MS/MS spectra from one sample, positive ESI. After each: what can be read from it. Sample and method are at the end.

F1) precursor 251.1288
strong (>30%): 191.107 [C12H15O2+ (C2H4O2 lost)] 219.102 [C13H15O3+ (CH4O lost)] 251.128 [precursor]
medium (5-30%): 119.086 [C9H11+] 125.060 [C7H9O2+] 135.081 [C9H11O+] 147.081 [C10H11O+] 149.096 [C10H13O+] 159.044 163.075 [C10H11O2+ (C4H8O2 lost)] 173.096 [C12H13O+ (C2H6O3 lost)] 175.076 [C11H11O2+ (C3H8O2 lost)] 177.091 [C11H13O2+ (C3H6O2 lost)] 179.070 [C10H11O3+ (C4H8O lost)] 190.123 191.071 [C11H11O3+ (C3H8O lost)] 193.086 [C11H13O3+ (C3H6O lost)] 219.066 220.107 221.081 [C12H13O4+ (C2H6 lost)] 225.112 [C12H17O4+ (C2H2 lost)] 249.149
Likely formula C14H18O4 ([M+H]+, ion C14H19O4+). RT = 7.2 min

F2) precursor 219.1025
strong (>30%): 159.044 [C10H7O2+ (C3H8O lost)] 219.102 [precursor]
medium (5-30%): 119.086 [C9H11+] 125.060 [C7H9O2+ (C6H6O lost)] 131.086 [C10H11+ (C3H4O3 lost)] 145.101 [C11H13+ (C2H2O3 lost)] 157.101 [C12H13+ (CH2O3 lost)] 159.081 [C11H11O+ (C2H4O2 lost)] 159.117 160.047 161.060 [C10H9O2+ (C3H6O lost)] 161.096 [C11H13O+ (C2H2O2 lost)] 173.096 [C12H13O+ (CH2O2 lost)] 173.133 175.076 [C11H11O2+ (C2H4O lost)] 175.112 [C12H15O+ (CO2 lost)] 177.091 [C11H13O2+ (C2H2O lost)] 187.076 [C12H11O2+ (CH4O lost)] 191.107 [C12H15O2+ (CO lost)] 201.091 [C13H13O2+ (H2O lost)] 217.086 217.123
Composition C13H15O3+; not identified further. RT = 7.2 min

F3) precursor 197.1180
strong (>30%): 155.107 [C9H15O2+ (C2H2O lost)] 179.107 [C11H15O2+ (H2O lost)] 197.117 [precursor]
medium (5-30%): 71.050 [C4H7O+] 93.070 [C7H9+] 95.050 [C6H7O+] 95.086 [C7H11+] 107.086 [C8H11+ (C3H6O3 lost)] 109.065 [C7H9O+ (C4H8O2 lost)] 109.102 [C8H13+ (C3H4O3 lost)] 119.086 [C9H11+ (C2H6O3 lost)] 123.081 [C8H11O+ (C3H6O2 lost)] 135.081 [C9H11O+ (C2H6O2 lost)] 137.060 [C8H9O2+ (C3H8O lost)] 137.096 [C9H13O+ (C2H4O2 lost)] 151.112 [C10H15O+ (CH2O2 lost)] 156.110 165.091 [C10H13O2+ (CH4O lost)] 169.101 169.122 [C10H17O2+ (CO lost)] 195.102 195.117
Composition C11H17O3+; not identified further. RT = 7.2 min

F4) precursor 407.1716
strong (>30%): 329.138 [C19H21O5+ (C2H6O3 lost)] 375.143 [C20H23O7+ (CH4O lost)] 407.168 [precursor]
medium (5-30%): 213.091 [C14H13O2+] 227.107 [C15H15O2+] 241.122 [C16H17O2+] 243.102 [C15H15O3+] 243.138 [C16H19O2+] 255.102 [C16H15O3+] 269.117 [C17H17O3+] 283.133 [C18H19O3+] 287.128 [C17H19O4+] 297.113 [C18H17O4+] 301.143 [C18H21O4+] 315.122 [C18H19O5+ (C3H8O3 lost)] 327.159 [C20H23O4+ (CH4O4 lost)] 347.148 [C19H23O6+ (C2H4O2 lost)] 357.134 [C20H21O6+ (CH6O2 lost)] 389.159 [C21H25O7+ (H2O lost)] 391.174 405.154 405.189
Likely formula C21H26O8 ([M+H]+, ion C21H27O8+). RT = 7.2 min

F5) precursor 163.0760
strong (>30%): 105.034 [C7H5O+ (C3H6O lost)] 161.096 163.075 [precursor]
medium (5-30%): 79.055 [C6H7+ (C4H4O2 lost)] 91.055 [C7H7+ (C3H4O2 lost)] 93.070 [C7H9+ (C3H2O2 lost)] 105.070 [C8H9+ (C2H2O2 lost)] 106.037 107.086 [C8H11+ (C2O2 lost)] 117.070 [C9H9+ (CH2O2 lost)] 119.086 [C9H11+ (CO2 lost)] 121.065 [C8H9O+ (C2H2O lost)] 121.101 133.065 [C9H9O+ (CH2O lost)] 133.101 135.044 [C8H7O2+ (C2H4 lost)] 135.081 [C9H11O+ (CO lost)] 145.065 [C10H9O+ (H2O lost)] 145.101 161.060 161.132
weak (<5%): 136.076
Composition C10H11O2+; not identified further. RT = 7.2 min.
Structure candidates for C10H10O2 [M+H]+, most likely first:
Allyl benzoate, C=CCOC(=O)c1ccccc1 0.19
Benzoylacetone, CC(=O)CC(=O)c1ccccc1 0.10
cyclopropyl benzoate, O=C(OC1CC1)c1ccccc1 0.06
something else 0.65

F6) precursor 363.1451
strong (>30%): 178.100 [C11H14O2+•] 215.107 [C14H15O2+] 243.102 [C15H15O3+] 257.117 [C16H17O3+] 303.122 [C17H19O5+ (C2H4O2 lost)] 331.118 [C18H19O6+ (CH4O lost)] 361.163 363.143 [precursor]
medium (5-30%): 201.091 [C13H13O2+] 227.107 [C15H15O2+] 229.122 [C15H17O2+] 241.122 [C16H17O2+] 245.117 [C15H17O3+] 259.133 [C16H19O3+] 271.097 [C16H15O4+ (C3H8O3 lost)] 285.112 [C17H17O4+ (C2H6O3 lost)] 285.149 [C18H21O3+ (CH2O4 lost)] 287.128 [C17H19O4+ (C2H4O3 lost)] 301.143 [C18H21O4+ (CH2O3 lost)] 303.159 331.153 345.170
Likely formula C19H22O7 ([M+H]+, ion C19H23O7+). RT = 7.2 min

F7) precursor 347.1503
strong (>30%): 287.128 [C17H19O4+ (C2H4O2 lost)] 347.148 [precursor]
medium (5-30%): 173.096 [C12H13O+] 185.096 [C13H13O+] 199.112 [C14H15O+] 201.091 [C13H13O2+] 213.091 [C14H13O2+] 215.107 [C14H15O2+] 227.107 [C15H15O2+] 229.086 [C14H13O3+] 241.122 [C16H17O2+] 243.102 [C15H15O3+] 243.138 [C16H19O2+] 255.101 [C16H15O3+ (C3H8O3 lost)] 259.133 [C16H19O3+ (C3H4O3 lost)] 269.118 [C17H17O3+ (C2H6O3 lost)] 273.112 [C16H17O4+ (C3H6O2 lost)] 287.091 [C16H15O5+ (C3H8O lost)] 289.143 [C17H21O4+ (C2H2O2 lost)] 301.144 [C18H21O4+ (CH2O2 lost)] 315.122 [C18H19O5+ (CH4O lost)] 329.139 [C19H21O5+ (H2O lost)]
Composition C19H23O6+; not identified further. RT = 7.2 min

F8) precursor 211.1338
strong (>30%): 133.101 [C10H13+ (C2H6O3 lost)] 137.096 [C9H13O+ (C3H6O2 lost)] 151.075 [C9H11O2+ (C3H8O lost)] 151.112 [C10H15O+ (C2H4O2 lost)] 152.107 161.096 [C11H13O+ (CH6O2 lost)] 179.107 [C11H15O2+ (CH4O lost)] 184.133 211.133 [precursor]
medium (5-30%): 107.086 [C8H11+] 119.086 [C9H11+ (C3H8O3 lost)] 121.101 [C9H13+ (C3H6O3 lost)] 123.081 [C8H11O+ (C4H8O2 lost)] 135.081 [C9H11O+ (C3H8O2 lost)] 153.091 [C9H13O2+ (C3H6O lost)] 169.101 181.086 [C10H13O3+ (C2H6 lost)] 183.081 183.117 185.096 209.096 209.133
Likely formula C12H18O3 ([M+H]+, ion C12H19O3+). RT = 7.3 min

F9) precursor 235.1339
strong (>30%): 175.076 [C11H11O2+ (C3H8O lost)] 177.091 [C11H13O2+ (C3H6O lost)] 235.133 [precursor]
medium (5-30%): 105.070 [C8H9+] 119.086 [C9H11+] 123.081 [C8H11O+] 131.086 [C10H11+] 133.101 [C10H13+] 145.101 [C11H13+ (C3H6O3 lost)] 147.081 [C10H11O+ (C4H8O2 lost)] 147.117 [C11H15+ (C3H4O3 lost)] 149.096 [C10H13O+ (C4H6O2 lost)] 159.081 [C11H11O+ (C3H8O2 lost)] 161.060 [C10H9O2+ (C4H10O lost)] 161.096 [C11H13O+ (C3H6O2 lost)] 173.096 [C12H13O+ (C2H6O2 lost)] 175.112 [C12H15O+ (C2H4O2 lost)] 189.128 [C13H17O+ (CH2O2 lost)] 203.070 207.102 [C12H15O3+ (C2H4 lost)] 217.122 [C14H17O2+ (H2O lost)] 233.117
Composition C14H19O3+; not identified further. RT = 7.3 min

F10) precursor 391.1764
strong (>30%): 391.174 [precursor]
medium (5-30%): 173.096 [C12H13O+] 227.106 [C15H15O2+] 229.123 [C15H17O2+] 239.107 [C16H15O2+] 241.122 [C16H17O2+] 243.102 [C15H15O3+] 243.138 [C16H19O2+] 253.122 [C17H17O2+] 255.101 [C16H15O3+] 257.118 [C16H17O3+] 269.117 [C17H17O3+] 271.132 [C17H19O3+] 285.112 [C17H17O4+] 285.148 [C18H21O3+] 299.127 [C18H19O4+ (C3H8O3 lost)] 313.144 [C19H21O4+ (C2H6O3 lost)] 331.117 [C18H19O6+ (C3H8O lost)] 331.154 [C19H23O5+ (C2H4O2 lost)] 359.149 [C20H23O6+ (CH4O lost)] 373.164 [C21H25O6+ (H2O lost)] 389.157
Composition C21H27O7+; not identified further. RT = 7.3 min

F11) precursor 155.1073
strong (>30%): 109.101 [C8H13+ (CH2O2 lost)]
medium (5-30%): 67.055 [C5H7+ (C4H8O2 lost)] 95.086 [C7H11+ (C2H4O2 lost)] 110.105 113.096 [C7H13O+ (C2H2O lost)] 113.964 137.096 [C9H13O+ (H2O lost)] 155.107 [precursor]
weak (<5%): 72.938 81.070 95.050 97.065 [C6H9O+ (C3H6O lost)] 153.070
Composition C9H15O2+; not identified further. RT = 7.3 min

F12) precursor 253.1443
strong (>30%): 193.086 [C11H13O3+ (C3H8O lost)] 253.143 [precursor]
medium (5-30%): 133.065 [C9H9O+] 133.101 [C10H13+] 135.081 [C9H11O+] 137.096 [C9H13O+] 139.075 [C8H11O2+] 175.076 [C11H11O2+ (C3H10O2 lost)] 177.091 [C11H13O2+ (C3H8O2 lost)] 179.070 [C10H11O3+ (C4H10O lost)] 179.107 [C11H15O2+ (C3H6O2 lost)] 191.107 [C12H15O2+ (C2H6O2 lost)] 193.122 [C12H17O2+ (C2H4O2 lost)] 195.102 [C11H15O3+ (C3H6O lost)] 195.117 221.081 221.117 [C13H17O3+ (CH4O lost)] 225.091 225.127 251.107 251.128 251.143
Likely formula C14H20O4 ([M+H]+, ion C14H21O4+). RT = 7.3 min

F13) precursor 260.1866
strong (>30%): 183.138 [C11H19O2+ (C2H7NO2 lost)] 211.133 [C12H19O3+ (CH7NO lost)]
medium (5-30%): 143.086 [C11H11+] 145.101 [C11H13+] 147.117 [C11H15+] 157.101 [C12H13+] 159.081 159.117 [C12H15+] 165.128 [C11H17O+ (C2H9NO3 lost)] 171.080 171.117 [C13H15+ (H11NO4 lost)] 173.096 185.096 187.112 199.076 199.112 201.091 201.127 212.136 215.107 229.086 231.102
Likely formula C13H22O4 ([M+NH4]+, ion C13H26NO4+). RT = 7.3 min

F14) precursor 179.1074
strong (>30%): 133.101 [C10H13+ (CH2O2 lost)] 151.112 [C10H15O+ (CO lost)] 179.107 [precursor]
medium (5-30%): 91.055 [C7H7+ (C4H8O2 lost)] 93.070 [C7H9+ (C4H6O2 lost)] 105.070 [C8H9+ (C3H6O2 lost)] 107.086 [C8H11+ (C3H4O2 lost)] 119.086 [C9H11+ (C2H4O2 lost)] 123.081 [C8H11O+ (C3H4O lost)] 134.105 137.060 [C8H9O2+ (C3H6 lost)] 137.096 [C9H13O+ (C2H2O lost)] 151.076 [C9H11O2+ (C2H4 lost)] 152.115 161.096 [C11H13O+ (H2O lost)] 177.091 177.128
weak (<5%): 81.071 [C6H9+ (C5H6O2 lost)] 109.065 [C7H9O+ (C4H6O lost)] 121.065 [C8H9O+ (C3H6O lost)] 121.101 [C9H13+ (C2H2O2 lost)] 135.081 [C9H11O+ (C2H4O lost)]
Composition C11H15O2+; not identified further. RT = 7.4 min

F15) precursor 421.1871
strong (>30%): 421.184 [precursor]
medium (5-30%): 199.112 [C14H15O+] 241.122 [C16H17O2+] 243.102 [C15H15O3+] 253.122 [C17H17O2+] 255.102 [C16H15O3+] 269.118 [C17H17O3+] 271.133 [C17H19O3+] 283.096 283.133 [C18H19O3+] 285.112 [C17H17O4+] 301.143 [C18H21O4+] 329.138 [C19H21O5+ (C3H8O3 lost)] 343.154 [C20H23O5+ (C2H6O3 lost)] 345.133 [C19H21O6+ (C3H8O2 lost)] 361.127 [C19H21O7+ (C3H8O lost)] 371.151 [C21H23O6+ (CH6O2 lost)] 389.160 [C21H25O7+ (CH4O lost)] 403.176 [C22H27O7+ (H2O lost)] 405.154 [C21H25O8+ (CH4 lost)] 419.169 419.207
Likely formula C22H28O8 ([M+H]+, ion C22H29O8+). RT = 7.4 min.
Structure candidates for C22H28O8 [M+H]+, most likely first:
COC(=O)C(CC=O)C1(C)CCC2C(=O)OC(c3ccoc3)CC2(C)C1C(=O)OC 0.39
COC1=C(OC)C(=O)C2(C)C(C1)CC1OC(=O)CC3C(CO)=C(OC)C(=O)C2C13C 0.20
something else 0.41

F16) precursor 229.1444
strong (>30%): 151.112 [C10H15O+ (C2H6O3 lost)] 179.107 [C11H15O2+ (CH6O2 lost)]
medium (5-30%): 109.102 [C8H13+] 133.101 [C10H13+ (C2H8O4 lost)] 161.096 [C11H13O+ (CH8O3 lost)] 169.101 180.110 183.138 [C11H19O2+ (CH2O2 lost)] 201.091 211.133 [C12H19O3+ (H2O lost)]
weak (<5%): 119.086 143.086 152.115 157.101 [C12H13+ (H8O4 lost)] 171.081 171.117 173.096 183.117 197.117 [C11H17O3+ (CH4O lost)] 201.127 212.136 215.128 [C11H19O4+ (CH2 lost)]
Composition C12H21O4+; not identified further. RT = 7.4 min

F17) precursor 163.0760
strong (>30%): 105.034 [C7H5O+ (C3H6O lost)] 163.075 [precursor]
medium (5-30%): 106.037 161.096
weak (<5%): 105.070 107.086 135.081 [C9H11O+ (CO lost)] 161.060
Composition C10H11O2+; not identified further. May be an in-source fragment. RT = 7.4 min

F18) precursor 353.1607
strong (>30%): 145.101 [C11H13+] 149.096 [C10H13O+] 159.080 [C11H11O+] 173.096 [C12H13O+] 187.112 [C13H15O+] 191.107 [C12H15O2+] 201.091 [C13H13O2+] 205.122 [C13H17O2+] 215.107 [C14H15O2+] 219.102 [C13H15O3+] 231.102 [C14H15O3+] 233.117 [C14H17O3+] 243.102 [C15H15O3+] 247.096 [C14H15O4+] 261.112 [C15H17O4+ (C3H8O3 lost)] 275.128 [C16H19O4+ (C2H6O3 lost)] 293.138 [C16H21O5+ (C2H4O2 lost)] 303.123 [C17H19O5+ (CH6O2 lost)] 319.154 321.131 335.147 353.158 [precursor]
Likely formula C18H24O7 ([M+H]+, ion C18H25O7+). RT = 7.4 min

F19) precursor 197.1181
strong (>30%): 133.101 [C10H13+ (CH2O2 + H2O lost)] 137.096 [C9H13O+ (C2H4O2 lost)] 151.112 [C10H15O+ (CH2O2 lost)] 179.107 [C11H15O2+ (H2O lost)] 197.117 [precursor]
medium (5-30%): 93.070 [C7H9+] 107.086 [C8H11+ (C3H6O3 lost)] 109.065 [C7H9O+ (C4H8O2 lost)] 109.102 [C8H13+ (C3H4O3 lost)] 119.086 [C9H11+ (C2H6O3 lost)] 121.101 [C9H13+ (C2H4O3 lost)] 123.081 [C8H11O+ (C3H6O2 lost)] 135.080 [C9H11O+ (C2H6O2 lost)] 137.060 [C8H9O2+ (C3H8O lost)] 161.096 [C11H13O+ (2 H2O lost)] 164.071 165.091 [C10H13O2+ (CH4O lost)] 169.101 180.110 195.102 195.117 195.138
Composition C11H17O3+; not identified further. RT = 7.4 min

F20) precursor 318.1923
strong (>30%): 251.128 [C14H19O4+ (CH9NO2 lost)]
medium (5-30%): 173.096 [C12H13O+] 177.091 191.107 [C12H15O2+] 195.102 199.112 [C14H15O+] 201.091 [C13H13O2+] 209.117 [C12H17O3+] 211.112 213.127 215.107 [C14H15O2+] 219.102 [C13H15O3+ (C2H13NO3 lost)] 229.122 [C15H17O2+ (H11NO4 lost)] 237.112 [C13H17O4+ (C2H11NO2 lost)] 252.131 257.081 257.117 259.097 259.133 269.138 [C14H21O5+ (CH7NO lost)] 283.154 [C15H23O5+ (H2O + NH3 lost)] 285.111
Likely formula C15H24O6 ([M+NH4]+, ion C15H28NO6+). RT = 7.4 min

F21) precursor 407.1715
strong (>30%): 347.148 [C19H23O6+ (C2H4O2 lost)] 407.169 [precursor]
medium (5-30%): 211.112 [C15H15O+] 213.091 [C14H13O2+] 215.106 [C14H15O2+] 227.107 [C15H15O2+] 241.122 [C16H17O2+] 255.101 [C16H15O3+] 255.138 [C17H19O2+] 269.117 [C17H17O3+] 271.132 [C17H19O3+] 285.149 [C18H21O3+] 287.127 [C17H19O4+] 297.113 [C18H17O4+] 301.143 [C18H21O4+] 313.143 [C19H21O4+ (C2H6O4 lost)] 315.121 329.138 [C19H21O5+ (C2H6O3 lost)] 359.150 [C20H23O6+ (CH4O2 lost)] 375.143 [C20H23O7+ (CH4O lost)] 405.154 405.188
Likely formula C21H26O8 ([M+H]+, ion C21H27O8+). RT = 7.4 min

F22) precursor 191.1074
strong (>30%): 191.107 [precursor]
medium (5-30%): 91.055 [C7H7+] 93.070 [C7H9+ (C5H6O2 lost)] 105.070 [C8H9+ (C4H6O2 lost)] 107.086 [C8H11+ (C4H4O2 lost)] 119.086 [C9H11+ (C3H4O2 lost)] 131.086 [C10H11+ (C2H4O2 lost)] 133.065 [C9H9O+ (C3H6O lost)] 133.101 [C10H13+ (C2H2O2 lost)] 135.081 [C9H11O+ (C3H4O lost)] 145.101 [C11H13+ (CH2O2 lost)] 147.080 [C10H11O+ (C2H4O lost)] 147.117 [C11H15+ (CO2 lost)] 149.023 149.096 [C10H13O+ (C2H2O lost)] 159.080 [C11H11O+ (CH4O lost)] 161.096 [C11H13O+ (CH2O lost)] 163.075 [C10H11O2+ (C2H4 lost)] 163.112 [C11H15O+ (CO lost)] 173.096 [C12H13O+ (H2O lost)] 189.091 189.127
Composition C12H15O2+; not identified further. Co-elutes with F18, which gives this ion as a fragment: possibly formed in the source. RT = 7.4 min

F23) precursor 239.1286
strong (>30%): 105.034 [C7H5O+] 163.075 [C10H11O2+ (C3H8O2 lost)]
medium (5-30%): 59.050 [C3H7O+] 107.086 [C8H11+] 111.044 [C6H7O2+] 123.081 [C8H11O+] 133.101 [C10H13+] 149.096 [C10H13O+ (C3H6O3 lost)] 161.096 [C11H13O+ (C2H6O3 lost)] 163.112 [C11H15O+ (C2H4O3 lost)] 164.079 177.091 [C11H13O2+ (C2H6O2 lost)] 179.070 [C10H11O3+ (C3H8O lost)] 179.107 [C11H15O2+ (C2H4O2 lost)] 181.086 [C10H13O3+ (C3H6O lost)] 181.122 [C11H17O2+ (C2H2O2 lost)] 183.102 [C10H15O3+ (C3H4O lost)] 191.107 [C12H15O2+ (CH4O2 lost)] 207.102 [C12H15O3+ (CH4O lost)] 211.112 237.127 239.128 [precursor]
Likely formula C13H18O4 ([M+H]+, ion C13H19O4+). Class: Benzene and substituted derivatives. RT = 7.4 min

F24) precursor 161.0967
strong (>30%): 105.034 [C7H5O+ (C4H8 lost)] 161.096 [precursor]
medium (5-30%): 91.055 [C7H7+ (C4H6O lost)] 105.070 [C8H9+ (C3H4O lost)] 117.070 [C9H9+ (C2H4O lost)] 119.086 [C9H11+ (C2H2O lost)] 131.086 [C10H11+ (CH2O lost)] 133.065 [C9H9O+ (C2H4 lost)] 133.101 [C10H13+ (CO lost)] 143.086 [C11H11+ (H2O lost)] 159.081 159.117
weak (<5%): 107.086 135.081 [C9H11O+ (C2H2 lost)]
Composition C11H13O+; not identified further. May be an in-source fragment. RT = 7.4 min

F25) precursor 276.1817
strong (>30%): 173.096 [C12H13O+] 181.122 [C11H17O2+ (C2H9NO3 lost)] 191.107 [C12H15O2+ (CH11NO3 lost)] 209.117 [C12H17O3+ (CH9NO2 lost)] 215.107 217.086 217.122 227.128 [C12H19O4+ (CH7NO lost)] 241.143 [C13H21O4+ (H2O + NH3 lost)]
medium (5-30%): 111.044 [C6H7O2+] 145.101 [C11H13+] 153.128 [C10H17O+] 157.101 [C12H13+] 163.112 [C11H15O+] 187.112 [C13H15O+ (H11NO4 lost)] 189.091 201.091 203.107 215.071 233.118 243.102 245.081
Likely formula C13H22O5 ([M+NH4]+, ion C13H26NO5+). RT = 7.4 min

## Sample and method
Listed for the study as a whole: Synechococcus, environmental samples
Mass spectrometer: Q Exactive HF-X
Preparation in this study: Solid-phase extracted (PPL) marine DOM samples; LC-MS/MS on Q Exactive HF-X, positive ionisation, MS2 acquisition.
Method: positive mode, MS2, Q Exactive HF-X
Title: DOM Interlab-LCMS 2021 - lab 18
